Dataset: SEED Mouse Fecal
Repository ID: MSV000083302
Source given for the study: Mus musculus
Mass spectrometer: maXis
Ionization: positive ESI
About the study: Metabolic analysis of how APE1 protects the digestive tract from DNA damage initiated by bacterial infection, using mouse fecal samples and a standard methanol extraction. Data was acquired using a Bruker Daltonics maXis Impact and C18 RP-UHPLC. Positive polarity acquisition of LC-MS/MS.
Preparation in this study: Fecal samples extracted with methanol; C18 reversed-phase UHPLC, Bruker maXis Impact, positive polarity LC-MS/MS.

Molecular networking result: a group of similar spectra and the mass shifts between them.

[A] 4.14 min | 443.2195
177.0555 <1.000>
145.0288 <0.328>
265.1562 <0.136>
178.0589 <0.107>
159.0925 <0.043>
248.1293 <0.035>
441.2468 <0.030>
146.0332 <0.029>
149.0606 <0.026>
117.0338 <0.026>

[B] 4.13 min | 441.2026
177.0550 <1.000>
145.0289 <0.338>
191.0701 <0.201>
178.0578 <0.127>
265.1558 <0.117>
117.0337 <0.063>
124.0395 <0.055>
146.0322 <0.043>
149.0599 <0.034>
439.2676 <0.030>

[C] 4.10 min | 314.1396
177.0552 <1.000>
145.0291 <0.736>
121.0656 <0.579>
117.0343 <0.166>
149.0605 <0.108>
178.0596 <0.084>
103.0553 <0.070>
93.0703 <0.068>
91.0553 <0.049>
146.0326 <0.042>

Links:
A vs B: delta m/z 2.0169, +H2
A vs C: delta m/z 129.0799, +C6H11NO2

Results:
B: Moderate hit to Diferuloyl putrescine, COc1cc(C=CC(=O)NCCCCNC(=O)C=Cc2ccc(O)c(OC)c2)ccc1O; C24H28N2O6 as [M+H]+. The formula is firmer than the structure. Class: Phenols.
A: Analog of n-feruloyl-3-methoxytyramine (COc1cc(C=CC(O)=NCCc2ccc(O)c(OC)c2)ccc1O); mass difference +99.0684, +C5H9NO. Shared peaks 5, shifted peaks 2. So [M+H]+ of C24H30N2O6. The formula is firmer than the structure.
C: Fragment formulas: 177.0552 C10H9O3+, 145.0291 C9H5O2+. Level 2: feruloyltyramine | C18H19NO4 | [M+H]+ | COc1cc(C=CC(=O)NCCc2ccc(O)cc2)ccc1O
